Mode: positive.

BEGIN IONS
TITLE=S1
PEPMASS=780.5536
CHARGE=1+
184.0728 100
146.9813 38 C2H5NaO4P+
597.4847 33
86.0961 14 C5H12N+
721.4791 13
780.5610 8
575.5052 8
351.0639 4
332.9048 4
76.0725 3
END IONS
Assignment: Ion formula C42H80NNaO8P+; adduct and structure open. Class: Glycerophospholipids. Eluted at 2692 s.

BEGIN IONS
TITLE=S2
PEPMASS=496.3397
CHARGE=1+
184.0732 100 C5H15NO4P+
104.1067 67 C5H14NO+
496.3421 10 C24H51NO7P+ precursor
86.0963 6 C5H12N+
478.3325 5
412.0468 4
89.0595 4
301.3595 3
61.0130 3
END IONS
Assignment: Fragments are those of a lysophosphatidylcholine. Mass fits LPC 16:0, C24H50NO7P, as [M+H]+. Branching and the place of the chain on the backbone are not determined. Eluted at 2693 s.

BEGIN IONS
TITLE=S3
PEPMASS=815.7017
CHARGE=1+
184.0732 100 C5H15NO4P+
185.0768 12
745.3782 4
570.4168 4
374.8639 4
186.0770 4
86.0964 3
87.0765 3
130.8833 3
239.2866 3
END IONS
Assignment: sphingomyelin; SM 42:1;O2; C47H95N2O6P; [M+H]+. Only the total of carbons and double bonds is known. Eluted at 2694 s.

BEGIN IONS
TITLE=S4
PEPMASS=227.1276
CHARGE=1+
55.0541 100 C4H7+
83.0853 49 C6H11+
73.0282 25 C3H5O2+
55.0177 12 C3H3O+
100.1116 7
57.0698 3
109.1005 3
95.0850 3
81.0697 2
69.0699 2
END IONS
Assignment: C12H19O4+; most likely C12H18O4 as [M+H]+. No structure assigned. Eluted at 2694 s.
Chance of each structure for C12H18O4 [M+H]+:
  1,6-Bis(acryloyloxy)hexane, C=CC(=O)OCCCCCCOC(=O)C=C, p=49%
  (3-methyl-5-prop-2-enoyloxypentyl) prop-2-enoate, C=CC(=O)OCCC(C)CCOC(=O)C=C, p=7%
  2-prop-2-enoyloxyhexyl prop-2-enoate, C=CC(=O)OCC(CCCC)OC(=O)C=C, p=4%
  5-prop-2-enoyloxyhexyl prop-2-enoate, C=CC(=O)OCCCCC(C)OC(=O)C=C, p=4%
  other, p=36%

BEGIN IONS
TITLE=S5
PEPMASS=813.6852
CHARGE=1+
184.0732 100 C5H15NO4P+
185.0764 12
86.0963 5 C5H12N+
124.9995 2
END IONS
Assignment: SM 42:2;O2, C47H93N2O6P, [M+H]+; sphingomyelin by its class-specific fragments. Only the total of carbons and double bonds is known. Eluted at 2696 s.

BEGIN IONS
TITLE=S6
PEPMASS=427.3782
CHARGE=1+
203.1275 100 C10H19O4+
204.1309 64
139.1114 22 C9H15O+
71.0853 14 C5H11+
140.1148 13
121.1009 10 C9H13+
57.0697 6 C4H9+
122.1045 3
72.0887 3
149.0957 3
END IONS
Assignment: C26H51O4+; most likely C26H50O4 as [M+H]+. No structure assigned. Class: Fatty Acyls. Eluted at 2696 s.
Chance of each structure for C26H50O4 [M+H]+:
  bis (2ethylhexyl) sebacate, CCCCC(CC)COC(=O)CCCCCCCCC(=O)OCC(CC)CCCC, p=30%
  Dioctyl sebacate, CCCCCCCCOC(=O)CCCCCCCCC(=O)OCCCCCCCC, p=18%
  bis(6-methylheptyl) decanedioate, CC(C)CCCCCOC(=O)CCCCCCCCC(=O)OCCCCCC(C)C, p=5%
  bis(2-ethylhexyl) 2-ethyloctanedioate, CCCCC(CC)COC(=O)CCCCCC(CC)C(=O)OCC(CC)CCCC, p=4%
  other, p=43%

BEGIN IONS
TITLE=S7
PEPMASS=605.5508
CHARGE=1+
605.5493 100 C39H73O4+ precursor
95.0850 45 C7H11+
81.0694 30 C6H9+
97.1006 30 C7H13+
109.1007 28 C8H13+
83.0851 24 C6H11+
265.2519 19 C18H33O+
71.0851 18 C5H11+
121.1004 17 C9H13+
69.0695 17 C5H9+
END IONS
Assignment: Ion formula C39H73O4+; adduct and structure open. Eluted at 2697 s.

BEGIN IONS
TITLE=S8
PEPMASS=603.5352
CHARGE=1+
603.5338 100 C39H71O4+ precursor
95.0851 53 C7H11+
81.0696 43 C6H9+
109.1008 37 C8H13+
83.0852 32 C6H11+
67.0540 25 C5H7+
97.1008 23 C7H13+
69.0696 21 C5H9+
121.1007 20 C9H13+
265.2522 18 C18H33O+
END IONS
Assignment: Ion formula C39H71O4+; adduct and structure open. Class: Glycerolipids. Eluted at 2697 s.

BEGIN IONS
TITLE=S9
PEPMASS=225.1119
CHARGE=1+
55.0177 100 C3H3O+
105.0330 81 C7H5O+
81.0695 32 C6H9+
79.0540 11 C6H7+
147.0437 8 C9H7O2+
57.0698 6 C4H9+
69.0696 5 C5H9+
95.0856 5 C7H11+
68.9969 5 C3HO2+
211.0916 3
END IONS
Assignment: Ion formula C12H17O4+; adduct and structure open. Eluted at 2704 s.

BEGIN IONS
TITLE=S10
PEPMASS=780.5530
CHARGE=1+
184.0729 100
146.9815 44 C2H5NaO4P+
597.4865 35 C39H65O4+
86.0962 18 C5H12N+
780.5529 11 C42H80NNaO8P+ precursor
575.4984 11 C35H68NaO4+
721.4738 10 C39H71NaO8P+
638.8205 5
END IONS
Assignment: Ion formula C42H80NNaO8P+; adduct and structure open. Class: Glycerophospholipids. Eluted at 2704 s.

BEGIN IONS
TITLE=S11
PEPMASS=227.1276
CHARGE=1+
55.0541 100 C4H7+
83.0853 53 C6H11+
73.0282 23 C3H5O2+
55.0177 12 C3H3O+
100.1119 7
69.0699 3
81.0700 3
107.0850 2
93.0696 2
121.1009 2
END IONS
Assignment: C12H19O4+; most likely C12H18O4 as [M+H]+. No structure assigned. Eluted at 2705 s.
Chance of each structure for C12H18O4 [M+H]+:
  1,6-Bis(acryloyloxy)hexane, C=CC(=O)OCCCCCCOC(=O)C=C, p=49%
  (3-methyl-5-prop-2-enoyloxypentyl) prop-2-enoate, C=CC(=O)OCCC(C)CCOC(=O)C=C, p=7%
  2-prop-2-enoyloxyhexyl prop-2-enoate, C=CC(=O)OCC(CCCC)OC(=O)C=C, p=4%
  5-prop-2-enoyloxyhexyl prop-2-enoate, C=CC(=O)OCCCCC(C)OC(=O)C=C, p=4%
  other, p=36%

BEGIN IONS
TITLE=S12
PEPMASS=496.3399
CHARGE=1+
184.0731 100 C5H15NO4P+
104.1068 64 C5H14NO+
496.3398 13 C24H51NO7P+ precursor
86.0962 6 C5H12N+
478.3340 5
384.1408 5
440.2052 5
122.8619 4
208.2533 3
208.0666 3
END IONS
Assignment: Level 3: LPC 16:0 | C24H50NO7P | [M+H]+. Branching and the place of the chain on the backbone are not determined. Eluted at 2705 s.

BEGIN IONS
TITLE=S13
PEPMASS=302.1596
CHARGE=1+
99.0439 100 C5H7O2+
55.0179 10 C3H3O+
213.1121 7 C11H17O4+
183.2300 5
141.9033 5
48.0617 5
END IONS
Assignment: C14H24NO6+; most likely C14H20O6 as [M+NH4]+. No structure assigned. Eluted at 2707 s.

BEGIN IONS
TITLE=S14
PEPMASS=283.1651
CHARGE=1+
142.0857 100 C7H12NO2+
88.0754 52 C4H10NO+
55.0177 12 C3H3O+
57.0698 2
END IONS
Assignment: Tentative composition C14H23N2O4+. Eluted at 2708 s.

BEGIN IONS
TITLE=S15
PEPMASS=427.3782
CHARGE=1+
203.1277 100 C10H19O4+
204.1311 67
139.1115 25 C9H15O+
71.0853 14 C5H11+
140.1148 14
121.1008 10 C9H13+
57.0697 7 C4H9+
122.1038 5
81.0698 3
97.1010 3
END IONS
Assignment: C26H51O4+; most likely C26H50O4 as [M+H]+. No structure assigned. Eluted at 2709 s.
Chance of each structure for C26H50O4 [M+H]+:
  bis (2ethylhexyl) sebacate, CCCCC(CC)COC(=O)CCCCCCCCC(=O)OCC(CC)CCCC, p=30%
  Dioctyl sebacate, CCCCCCCCOC(=O)CCCCCCCCC(=O)OCCCCCCCC, p=18%
  bis(6-methylheptyl) decanedioate, CC(C)CCCCCOC(=O)CCCCCCCCC(=O)OCCCCCC(C)C, p=5%
  bis(2-ethylhexyl) 2-ethyloctanedioate, CCCCC(CC)COC(=O)CCCCCC(CC)C(=O)OCC(CC)CCCC, p=4%
  other, p=43%

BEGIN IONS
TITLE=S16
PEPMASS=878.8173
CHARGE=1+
579.5330 100 C37H71O4+
605.5480 91 C39H73O4+
577.5181 89 C37H69O4+
95.0851 23 C7H11+
184.0725 21
81.0695 15 C6H9+
83.0851 14 C6H11+
578.5194 13
109.1007 13 C8H13+
97.1006 12 C7H13+
END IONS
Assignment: Lipid: TG 52:1 (C55H104O6, [M+NH4]+). Eluted at 2711 s.

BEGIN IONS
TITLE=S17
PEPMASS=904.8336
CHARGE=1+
605.5494 100 C39H73O4+
603.5336 59 C39H71O4+
95.0850 15 C7H11+
265.2517 12 C18H33O+
81.0694 10 C6H9+
109.1006 9 C8H13+
97.1007 8 C7H13+
577.5219 6
121.1007 6 C9H13+
607.5628 6 C39H75O4+
END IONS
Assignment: Lipid: TG 54:2 (C57H106O6, [M+NH4]+). Only the total of carbons and double bonds is known. Eluted at 2712 s.

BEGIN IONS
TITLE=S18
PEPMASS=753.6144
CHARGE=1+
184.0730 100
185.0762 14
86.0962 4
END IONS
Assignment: Unassigned. Eluted at 2712 s.

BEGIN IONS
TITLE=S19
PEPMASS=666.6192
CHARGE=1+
369.3518 100 C27H45+
147.1166 11 C11H15+
161.1321 11 C12H17+
243.2096 10 C18H27+
135.1170 7 C10H15+
233.2259 7 C17H29+
273.2561 5 C20H33+
95.0854 5 C7H11+
81.0699 5 C6H9+
97.8970 5
END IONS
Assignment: Lipid: CE 18:2 (C45H76O2, [M+NH4]+). The chain is known only by its carbons and double bonds. Eluted at 2712 s.

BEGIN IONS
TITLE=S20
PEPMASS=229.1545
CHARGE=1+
100.0752 100 C5H10NO+
55.0540 15 C4H7+
114.0909 15 C6H12NO+
69.0695 14 C5H9+
88.0753 12 C4H10NO+
229.1547 11 C11H21N2O3+ precursor
151.0384 11
95.0849 8 C7H11+
108.0439 6 C6H6NO+
105.0331 6 C7H5O+
END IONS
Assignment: Tentative composition C11H21N2O3+. Eluted at 2713 s.

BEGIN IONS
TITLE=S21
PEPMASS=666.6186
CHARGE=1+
369.3507 100 C27H45+
161.1319 21 C12H17+
370.3557 16
147.1163 11 C11H15+
371.3582 10
135.1162 10 C10H15+
149.1322 10 C11H17+
189.1632 8 C14H21+
109.1008 8 C8H13+
442.0092 7
END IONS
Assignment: Level 3: CE 18:2 | C45H76O2 | [M+NH4]+. Double-bond position and branching are not determined. Eluted at 2713 s.

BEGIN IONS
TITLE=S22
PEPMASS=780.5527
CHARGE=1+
184.0729 100
146.9816 49 C2H5NaO4P+
597.4860 45 C39H65O4+
86.0963 18 C5H12N+
575.5046 16 C40H65NO+•
721.4807 16
500.3620 6
225.1459 5 C11H22NaO3+
94.8571 5
85.8986 5
END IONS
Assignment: Ion formula C42H80NNaO8P+; adduct and structure open. Class: Glycerophospholipids. Eluted at 2716 s.

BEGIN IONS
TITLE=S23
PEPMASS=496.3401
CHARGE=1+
184.0726 100 C5H15NO4P+
104.1065 69 C5H14NO+
496.3410 10 C24H51NO7P+ precursor
478.3247 5
86.0963 5 C5H12N+
440.2079 5
257.2531 3
77.0624 3
82.9773 3
END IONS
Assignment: Level 3: LPC 16:0 | C24H50NO7P | [M+H]+. Branching and the place of the chain on the backbone are not determined. Eluted at 2717 s.

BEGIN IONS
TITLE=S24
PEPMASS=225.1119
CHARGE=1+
55.0177 100 C3H3O+
105.0330 51 C7H5O+
81.0695 39 C6H9+
79.0540 11 C6H7+
57.0697 6 C4H9+
95.0849 5 C7H11+
147.0437 4
68.9969 3
69.0695 3
109.1009 2
END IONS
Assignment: Ion formula C12H17O4+; adduct and structure open. Eluted at 2718 s.

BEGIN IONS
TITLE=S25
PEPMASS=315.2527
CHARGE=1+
139.1114 100 C9H15O+
121.1008 54 C9H13+
203.1277 45 C10H19O4+
185.1168 45 C10H17O3+
91.0539 41 C7H7+
92.0574 33
57.0697 30 C4H9+
81.0697 29 C6H9+
71.0854 29 C5H11+
149.0593 20
END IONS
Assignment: C18H35O4+; most likely C18H34O4 as [M+H]+. No structure assigned. Eluted at 2720 s.
Chance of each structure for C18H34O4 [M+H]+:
  Dibutyl sebacate, CCCCOC(=O)CCCCCCCCC(=O)OCCCC, p=48%
  dibutyl 2-hexylbutanedioate, CCCCCCC(CC(=O)OCCCC)C(=O)OCCCC, p=4%
  bis(2-methylpropyl) 2-hexylbutanedioate, CCCCCCC(CC(=O)OCC(C)C)C(=O)OCC(C)C, p=4%
  other, p=44%

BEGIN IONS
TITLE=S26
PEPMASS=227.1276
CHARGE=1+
55.0541 100 C4H7+
83.0852 50 C6H11+
73.0281 26 C3H5O2+
55.0177 12 C3H3O+
100.1115 8
57.0697 5 C4H9+
69.0699 4 C5H9+
95.0845 3
107.0852 2
121.9422 2
END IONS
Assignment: C12H19O4+; most likely C12H18O4 as [M+H]+. No structure assigned. Eluted at 2720 s.
Chance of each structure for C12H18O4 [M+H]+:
  1,6-Bis(acryloyloxy)hexane, C=CC(=O)OCCCCCCOC(=O)C=C, p=48%
  (3-methyl-5-prop-2-enoyloxypentyl) prop-2-enoate, C=CC(=O)OCCC(C)CCOC(=O)C=C, p=7%
  2-prop-2-enoyloxyhexyl prop-2-enoate, C=CC(=O)OCC(CCCC)OC(=O)C=C, p=4%
  5-prop-2-enoyloxyhexyl prop-2-enoate, C=CC(=O)OCCCCC(C)OC(=O)C=C, p=4%
  other, p=37%

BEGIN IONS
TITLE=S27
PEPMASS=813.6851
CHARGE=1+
184.0730 100 C5H15NO4P+
185.0762 13
86.0962 5 C5H12N+
186.0779 3
124.9993 3
END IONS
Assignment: Lipid: SM 42:2;O2 (C47H93N2O6P, [M+H]+). Sum composition; the individual chains are not resolved. Eluted at 2721 s.

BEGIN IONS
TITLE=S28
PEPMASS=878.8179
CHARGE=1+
579.5326 100 C37H71O4+
577.5190 90 C37H69O4+
605.5493 78 C39H73O4+
184.0729 23
95.0853 19 C7H11+
578.5223 18
81.0698 14 C6H9+
604.5387 12
265.2523 11 C18H33O+
109.1013 11 C8H13+
END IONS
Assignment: [M+NH4]+ of TG 52:1, C55H104O6 (rule-based lipid annotation). Sum composition; the individual chains are not resolved. Eluted at 2722 s.

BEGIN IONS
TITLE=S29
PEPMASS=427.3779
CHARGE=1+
203.1276 100 C10H19O4+
204.1309 62
139.1115 25 C9H15O+
140.1148 14
121.1008 12 C9H13+
71.0853 11 C5H11+
57.0697 6 C4H9+
122.1042 6
81.0695 4
72.0887 3
END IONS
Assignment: C26H51O4+; most likely C26H50O4 as [M+H]+. No structure assigned. Class: Fatty Acyls. Eluted at 2722 s.
Chance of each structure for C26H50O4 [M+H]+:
  bis (2ethylhexyl) sebacate, CCCCC(CC)COC(=O)CCCCCCCCC(=O)OCC(CC)CCCC, p=30%
  Dioctyl sebacate, CCCCCCCCOC(=O)CCCCCCCCC(=O)OCCCCCCCC, p=18%
  bis(6-methylheptyl) decanedioate, CC(C)CCCCCOC(=O)CCCCCCCCC(=O)OCCCCCC(C)C, p=5%
  bis(2-ethylhexyl) 2-ethyloctanedioate, CCCCC(CC)COC(=O)CCCCCC(CC)C(=O)OCC(CC)CCCC, p=4%
  other, p=43%

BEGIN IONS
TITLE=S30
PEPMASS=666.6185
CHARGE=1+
369.3511 100 C27H45+
147.1161 13 C11H15+
161.1320 12 C12H17+
135.1162 8 C10H15+
175.1469 6 C13H19+
109.1007 5 C8H13+
149.1318 5 C11H17+
243.2097 5 C18H27+
81.0694 5 C6H9+
189.1631 5 C14H21+
END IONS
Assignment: Fragments are those of a cholesteryl ester. Mass fits CE 18:2, C45H76O2, as [M+NH4]+. Eluted at 2725 s.

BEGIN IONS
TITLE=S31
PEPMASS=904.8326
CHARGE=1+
605.5498 100 C39H73O4+
603.5347 55 C39H71O4+
265.2525 12 C18H33O+
95.0851 12 C7H11+
81.0698 9 C6H9+
121.1009 9 C9H13+
97.1011 8 C7H13+
135.1166 7 C10H15+
604.5423 7
83.0854 6 C6H11+
END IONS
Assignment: [M+NH4]+ of TG 54:2, C57H106O6 (rule-based lipid annotation). Eluted at 2725 s.

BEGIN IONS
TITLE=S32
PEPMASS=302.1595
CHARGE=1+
99.0438 100 C5H7O2+
55.0179 8 C3H3O+
213.1127 7
141.0907 5 C8H13O2+
81.0695 4
150.1402 4
93.0701 3
END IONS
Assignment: C14H24NO6+; most likely C14H20O6 as [M+NH4]+. No structure assigned. Eluted at 2726 s.

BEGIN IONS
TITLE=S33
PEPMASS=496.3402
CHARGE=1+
184.0730 100 C5H15NO4P+
104.1068 58 C5H14NO+
496.3418 8 C24H51NO7P+ precursor
440.2102 8
86.0959 7 C5H12N+
384.1430 7
464.7310 5
122.8627 5
201.9561 5
110.0359 5
END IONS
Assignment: [M+H]+ of LPC 16:0, C24H50NO7P (rule-based lipid annotation). Eluted at 2729 s.

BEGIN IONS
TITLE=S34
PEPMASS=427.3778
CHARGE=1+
203.1270 100 C10H19O4+
185.1165 83 C10H17O3+
204.1305 64
186.1200 54
139.1112 51 C9H15O+
140.1145 28
71.0852 25 C5H11+
121.1005 19 C9H13+
57.0697 13 C4H9+
122.1043 10
END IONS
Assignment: C26H51O4+; most likely C26H50O4 as [M+H]+. No structure assigned. Class: Fatty Acyls. Eluted at 2736 s.
Chance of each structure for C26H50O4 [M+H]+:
  bis (2ethylhexyl) sebacate, CCCCC(CC)COC(=O)CCCCCCCCC(=O)OCC(CC)CCCC, p=10%
  Dioctyl sebacate, CCCCCCCCOC(=O)CCCCCCCCC(=O)OCCCCCCCC, p=10%
  bis(6-methylheptyl) decanedioate, CC(C)CCCCCOC(=O)CCCCCCCCC(=O)OCCCCCC(C)C, p=3%
  other, p=77%

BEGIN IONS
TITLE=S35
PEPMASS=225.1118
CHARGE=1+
55.0178 100 C3H3O+
81.0697 39 C6H9+
105.0332 29 C7H5O+
79.0541 15 C6H7+
57.0698 6 C4H9+
147.0435 2
69.0698 2
95.0855 2
END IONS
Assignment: C12H17O4+; most likely C12H16O4 as [M+H]+. No structure assigned. Eluted at 2737 s.
Chance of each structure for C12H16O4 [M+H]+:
  (2-prop-2-enoyloxycyclohexyl) prop-2-enoate, C=CC(=O)OC1CCCCC1OC(=O)C=C, p=10%
  (4-prop-2-enoyloxycyclohexyl) prop-2-enoate, C=CC(=O)OC1CCC(OC(=O)C=C)CC1, p=8%
  (3-prop-2-enoyloxycyclohexyl) prop-2-enoate, C=CC(=O)OC1CCCC(OC(=O)C=C)C1, p=3%
  other, p=79%

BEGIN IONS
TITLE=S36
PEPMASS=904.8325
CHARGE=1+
605.5480 100 C39H73O4+
603.5331 54 C39H71O4+
95.0849 15 C7H11+
109.1012 11 C8H13+
265.2508 9
83.0856 8 C6H11+
97.1009 8 C7H13+
81.0694 7 C6H9+
577.5167 7 C37H69O4+
631.5740 6
END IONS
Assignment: [M+NH4]+ of TG 54:2, C57H106O6 (rule-based lipid annotation). Sum composition; the individual chains are not resolved. Eluted at 2737 s.

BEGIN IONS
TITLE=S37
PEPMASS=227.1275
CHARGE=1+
55.0541 100 C4H7+
83.0852 56 C6H11+
73.0282 21 C3H5O2+
55.0177 13 C3H3O+
100.1117 5
81.0697 3
57.0697 2
END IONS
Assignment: C12H19O4+; most likely C12H18O4 as [M+H]+. No structure assigned. Eluted at 2738 s.
Chance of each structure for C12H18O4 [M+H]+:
  1,6-Bis(acryloyloxy)hexane, C=CC(=O)OCCCCCCOC(=O)C=C, p=49%
  (3-methyl-5-prop-2-enoyloxypentyl) prop-2-enoate, C=CC(=O)OCCC(C)CCOC(=O)C=C, p=7%
  2-prop-2-enoyloxyhexyl prop-2-enoate, C=CC(=O)OCC(CCCC)OC(=O)C=C, p=4%
  5-prop-2-enoyloxyhexyl prop-2-enoate, C=CC(=O)OCCCCC(C)OC(=O)C=C, p=4%
  other, p=36%

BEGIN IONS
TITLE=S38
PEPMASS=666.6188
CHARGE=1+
369.3511 100 C27H45+
147.1162 14 C11H15+
161.1318 13 C12H17+
135.1163 11 C10H15+
243.2095 8 C18H27+
175.1473 8 C13H19+
149.1324 6 C11H17+
109.1008 5 C8H13+
121.1007 5 C9H13+
257.2258 5 C19H29+
END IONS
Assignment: [M+NH4]+ of CE 18:2, C45H76O2 (rule-based lipid annotation). Double-bond position and branching are not determined. Eluted at 2738 s.

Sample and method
Species: Homo sapiens
Acquired on: Orbitrap Eclipse
Preparation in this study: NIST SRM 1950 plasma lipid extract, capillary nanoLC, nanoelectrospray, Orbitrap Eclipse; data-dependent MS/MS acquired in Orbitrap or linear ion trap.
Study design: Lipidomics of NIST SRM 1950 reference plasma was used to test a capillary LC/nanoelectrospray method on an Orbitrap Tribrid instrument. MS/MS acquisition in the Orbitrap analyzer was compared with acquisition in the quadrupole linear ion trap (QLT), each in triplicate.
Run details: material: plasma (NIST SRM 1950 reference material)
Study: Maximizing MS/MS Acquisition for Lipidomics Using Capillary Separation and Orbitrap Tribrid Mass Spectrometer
